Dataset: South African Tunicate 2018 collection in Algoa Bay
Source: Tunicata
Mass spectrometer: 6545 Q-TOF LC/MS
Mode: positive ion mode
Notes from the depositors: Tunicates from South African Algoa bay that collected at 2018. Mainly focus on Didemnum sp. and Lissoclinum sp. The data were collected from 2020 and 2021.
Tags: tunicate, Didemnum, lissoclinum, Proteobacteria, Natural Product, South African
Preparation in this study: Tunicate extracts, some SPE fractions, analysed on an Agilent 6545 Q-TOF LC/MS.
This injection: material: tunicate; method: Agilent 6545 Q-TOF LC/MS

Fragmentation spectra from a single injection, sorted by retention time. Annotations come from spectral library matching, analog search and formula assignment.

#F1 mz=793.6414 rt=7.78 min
DOMINANT	184.0732 [C5H15NO4P+]
MAJOR	793.6396 [C43H90N2O8P+ precursor]
MINOR	104.1062 [C5H14NO+] / 185.0774
TRACE	86.0965
Interpretation: Ion C43H90N2O8P+, likely [M+NH4]+ of C43H86NO8P; structure open.

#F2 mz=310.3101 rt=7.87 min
DOMINANT	72.0447 [C3H6NO+]
MAJOR	55.0539 [C4H7+]
MINOR	57.0336 [C3H5O+] / 57.0700 [C4H9+] / 59.0495 [C3H7O+] / 60.0808 [C3H10N+] / 81.0706 [C6H9+] / 91.0531 / 105.0695 [C8H9+] / 145.1011 / 169.1020 / 236.0750 / 237.1620 / 297.1214
TRACE	116.1224 / 222.1396 / 280.2986 [C19H38N+ (CH2O lost)]
Interpretation: Ion C20H40NO+, likely [M+H]+ of C20H39NO; structure open.
Candidates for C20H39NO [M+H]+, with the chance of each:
  N-[(Z)-octadec-9-enyl]acetamide, CCCCCCCCC=CCCCCCCCCNC(C)=O (0.33)
  something else (0.67)

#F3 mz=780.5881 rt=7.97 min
DOMINANT	184.0728 [C5H15NO4P+]
MINOR	57.0705 [C4H9+] / 60.0809 [C3H10N+] / 86.0959 [C5H12N+] / 124.9995 [C2H6O4P+] / 146.9814 / 166.0614 / 185.0747
TRACE	57.0337 / 58.0643 / 71.0715 / 72.0824 / 98.9825 / 107.0856 / 149.0940 / 163.0333 / 171.1165 / 184.1714 / 199.1296 / 206.1066 / 344.1932 / 591.2655
Interpretation: Ion C45H83NO7P+, likely [M+H]+ of C45H82NO7P; structure open.

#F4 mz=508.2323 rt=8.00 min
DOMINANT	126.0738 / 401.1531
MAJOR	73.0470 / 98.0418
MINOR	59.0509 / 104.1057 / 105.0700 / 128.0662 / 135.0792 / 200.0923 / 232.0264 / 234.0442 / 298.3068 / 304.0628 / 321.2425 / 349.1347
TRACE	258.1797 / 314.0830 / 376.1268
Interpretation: Unassigned.

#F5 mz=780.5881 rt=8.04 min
DOMINANT	184.0730 [C5H15NO4P+]
MAJOR	780.5944 [C45H83NO7P+ precursor]
MINOR	196.0726 [C6H15NO4P+]
TRACE	59.0499 / 185.0766 / 185.1020 / 186.0765 / 207.9946 / 437.2627 / 596.2942 / 599.4984 / 670.4809 [C37H69NO7P+ (C8H14 lost)] / 721.4786
Interpretation: Ion formula C45H83NO7P+; adduct and structure open.

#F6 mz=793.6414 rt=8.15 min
DOMINANT	184.0730 [C5H15NO4P+]
MAJOR	793.6426 [C43H90N2O8P+ precursor]
TRACE	185.0755
Interpretation: Ion C43H90N2O8P+, likely [M+NH4]+ of C43H86NO8P; structure open.

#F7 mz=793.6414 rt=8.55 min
DOMINANT	184.0730 [C5H15NO4P+]
MAJOR	793.6399 [C43H90N2O8P+ precursor]
TRACE	72.0809 / 185.0742
Interpretation: Ion C43H90N2O8P+, likely [M+NH4]+ of C43H86NO8P; structure open.

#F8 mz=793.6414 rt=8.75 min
DOMINANT	184.0729 [C5H15NO4P+]
MAJOR	793.6414 [C43H90N2O8P+ precursor]
MINOR	185.0781
TRACE	72.0811 / 86.0965 / 100.0750 / 100.1102 / 664.3026
Interpretation: Ion C43H90N2O8P+, likely [M+NH4]+ of C43H86NO8P; structure open.

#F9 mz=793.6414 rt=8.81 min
DOMINANT	184.0729 [C5H15NO4P+]
MAJOR	793.6425 [C43H90N2O8P+ precursor]
TRACE	185.0754 / 186.0760
Interpretation: Ion C43H90N2O8P+, likely [M+NH4]+ of C43H86NO8P; structure open. Class: Glycerophospholipids.

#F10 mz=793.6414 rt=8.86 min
DOMINANT	184.0728 [C5H15NO4P+]
MAJOR	793.6401 [C43H90N2O8P+ precursor]
TRACE	72.0803 / 86.0964 [C5H12N+] / 185.0744
Interpretation: Ion C43H90N2O8P+, likely [M+NH4]+ of C43H86NO8P; structure open.

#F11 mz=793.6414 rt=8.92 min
DOMINANT	184.0729 [C5H15NO4P+]
MAJOR	793.6404 [C43H90N2O8P+ precursor]
MINOR	185.0766
TRACE	124.9995 / 725.3649
Interpretation: Ion C43H90N2O8P+, likely [M+NH4]+ of C43H86NO8P; structure open. Class: Glycerophospholipids.

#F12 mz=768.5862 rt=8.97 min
DOMINANT	184.0725 [C5H15NO4P+]
MINOR	60.0806 [C3H10N+] / 61.0844 / 85.0275 [C4H5O2+] / 86.0956 [C5H12N+] / 87.0987 / 98.9826 / 104.1073 [C5H14NO+] / 105.0674 / 111.1179 / 125.0015 / 132.0956 / 166.0631 [C5H13NO3P+] / 185.0748 / 286.1897
TRACE	81.0698 [C6H9+] / 86.0828 / 91.0536 / 111.0917 / 119.0504 / 120.0808 [C8H10N+] / 123.1150 / 126.0009 / 184.7748 / 244.1817 / 283.1464 / 605.3146 / 758.4023
Interpretation: Level 3: PC O-36:4 | C44H82NO7P | [M+H]+.

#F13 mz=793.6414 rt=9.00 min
DOMINANT	184.0730 [C5H15NO4P+]
MAJOR	793.6416 [C43H90N2O8P+ precursor]
MINOR	185.0758
TRACE	72.0812 / 86.0966 / 331.1878 / 715.3326 / 741.3781 / 778.3926
Interpretation: Ion C43H90N2O8P+, likely [M+NH4]+ of C43H86NO8P; structure open. Class: Glycerophospholipids.

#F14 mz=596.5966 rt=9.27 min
DOMINANT	57.0700 [C4H9+] / 88.0753 / 283.2620 [C18H35O2+]
MAJOR	70.0647 / 71.0854 [C5H11+] / 102.0904 / 340.3557 [C22H46NO+]
MINOR	55.0543 [C4H7+] / 58.0646 / 67.0553 / 81.0620 / 83.0843 / 85.1020 [C6H13+] / 89.0777 / 95.0852 [C7H11+] / 97.1000 / 98.0605 / 99.1169 [C7H15+] / 107.0870 / 121.1032 / 129.9154 / 157.1001 / 162.1010 / 174.1378 / 284.2650 / 311.2989 / 312.3206 / 341.3567
Interpretation: Ion formula C38H78NO3+; adduct and structure open.

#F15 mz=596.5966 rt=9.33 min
DOMINANT	57.0703 [C4H9+]
MAJOR	70.0649 / 71.0858 [C5H11+] / 88.0751 / 283.2634 [C18H35O2+]
MINOR	58.0647 / 67.0546 [C5H7+] / 69.0703 [C5H9+] / 81.0695 [C6H9+] / 82.0738 / 83.0858 [C6H11+] / 85.1000 / 90.0788 / 93.0677 / 95.0857 [C7H11+] / 102.0905 / 107.0842 / 109.1015 [C8H13+] / 141.1253 / 143.0864 / 155.0807 / 224.1139 / 284.2657 / 294.1334 / 311.2946 [C20H39O2+] / 313.3276 / 321.2180 / 340.3575 [C22H46NO+]
Interpretation: Ion formula C38H78NO3+; adduct and structure open.

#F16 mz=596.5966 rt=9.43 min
DOMINANT	283.2621 [C18H35O2+] / 340.3560 [C22H46NO+]
MINOR	57.0317 / 57.0713 / 70.0652 / 71.0857 [C5H11+] / 83.0856 [C6H11+] / 85.1013 [C6H13+] / 88.0748 / 95.0855 [C7H11+] / 102.0906 / 201.1624 / 284.2669 / 311.2953 [C20H39O2+] / 312.3235 / 341.3575 / 358.3651 / 596.5962 [C38H78NO3+ precursor]
TRACE	59.0494 [C3H7O+] / 69.0336 / 143.0862 / 147.1164 [C11H15+] / 149.0941 / 285.2701 / 311.2014 / 312.2950 / 342.3609 / 581.5374
Interpretation: Ion formula C38H78NO3+; adduct and structure open.

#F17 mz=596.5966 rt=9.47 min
DOMINANT	57.0702 [C4H9+] / 88.0756 / 102.0904
MAJOR	55.0541 [C4H7+] / 71.0860 [C5H11+] / 283.2639 [C18H35O2+] / 284.2615 / 340.3553 [C22H46NO+]
MINOR	56.0589 / 59.0497 [C3H7O+] / 67.0533 [C5H7+] / 70.0649 / 79.0533 [C6H7+] / 82.0720 / 83.0479 / 123.0805 [C8H11O+] / 145.1034 / 154.0963 / 161.1317 [C12H17+] / 169.1011 / 171.1161 / 174.0529 / 179.0626 / 212.1518 / 281.0497 / 311.2977 / 338.3356 / 596.6050
Interpretation: Ion formula C38H78NO3+; adduct and structure open.

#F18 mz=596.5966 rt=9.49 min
DOMINANT	57.0697 [C4H9+] / 88.0750
MAJOR	55.0547 [C4H7+] / 70.0647 / 283.2598
MINOR	56.0485 / 58.0730 / 71.0859 [C5H11+] / 81.0692 [C6H9+] / 85.1002 [C6H13+] / 86.0588 / 87.0437 [C4H7O2+] / 93.0710 / 95.0845 [C7H11+] / 97.1021 [C7H13+] / 102.0911 / 103.0538 [C8H7+] / 122.1038 / 129.0699 / 131.0831 / 133.1019 [C10H13+] / 144.0908 / 159.1155 / 180.0951 / 221.1311 / 268.2146 / 312.2947 / 340.3541
Interpretation: Ion formula C38H78NO3+; adduct and structure open.

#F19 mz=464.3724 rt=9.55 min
DOMINANT	85.1005 [C6H13+] / 149.0241 [C8H5O3+]
MAJOR	57.0702 [C4H9+] / 71.0843 / 72.0889 / 133.0862 / 177.1280 [C12H17O+]
MINOR	86.1057 / 95.0836 / 117.0905 [C6H13O2+] / 127.1105 / 196.1057 / 252.1491 / 355.0788 / 403.3204 [C26H43O3+ (C2H7NO lost)]
TRACE	81.0706 / 325.2739 / 364.9809
Interpretation: Ion formula C28H50NO4+; adduct and structure open.
Candidates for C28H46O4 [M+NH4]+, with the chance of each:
  Didecyl phthalate, CCCCCCCCCCOC(=O)c1ccccc1C(=O)OCCCCCCCCCC (0.34)
  something else (0.66)

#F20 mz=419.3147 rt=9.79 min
DOMINANT	149.0226 [C8H5O3+]
MAJOR	57.0703 [C4H9+] / 65.0387 [C5H5+] / 121.0276 [C7H5O2+]
MINOR	71.0862 [C5H11+] / 93.0328 [C6H5O+] / 150.0246
TRACE	55.0537 / 58.0724 / 85.1008 / 94.0361 / 105.0679 / 161.0818 / 235.0738
Interpretation: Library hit: Diisononyl phthalate; C26H42O4; [M+H]+; CC(C)CCCCCCOC(=O)c1ccccc1C(=O)OCCCCCCC(C)C. No standard was run, so an isomer is possible.

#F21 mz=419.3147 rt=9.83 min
DOMINANT	57.0697 [C4H9+] / 149.0231 [C8H5O3+]
MAJOR	65.0391 [C5H5+] / 71.0860 [C5H11+] / 93.0343 [C6H5O+] / 121.0280 [C7H5O2+]
MINOR	58.0727 / 91.0523 / 95.0463 / 107.0858 / 123.0336 / 150.0257 / 153.0550
TRACE	73.0474 / 85.1001 / 165.0707 / 195.1025
Interpretation: [M+H]+ of Diisononyl phthalate (C26H42O4); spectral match. CC(C)CCCCCCOC(=O)c1ccccc1C(=O)OCCCCCCC(C)C A positional isomer or stereoisomer could give the same spectrum.

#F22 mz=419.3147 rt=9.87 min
DOMINANT	149.0224 [C8H5O3+]
MAJOR	57.0700 [C4H9+] / 71.0860 [C5H11+]
MINOR	58.0745 / 70.0648 / 85.1006 [C6H13+] / 121.0268 / 150.0264
TRACE	72.0891 / 86.1028 / 151.0290 / 205.1355 / 221.1326 / 271.1484 / 290.2351 / 303.1214
Interpretation: Putatively Diisononyl phthalate (C26H42O4, [M+H]+): CC(C)CCCCCCOC(=O)c1ccccc1C(=O)OCCCCCCC(C)C No standard was run, so an isomer is possible.
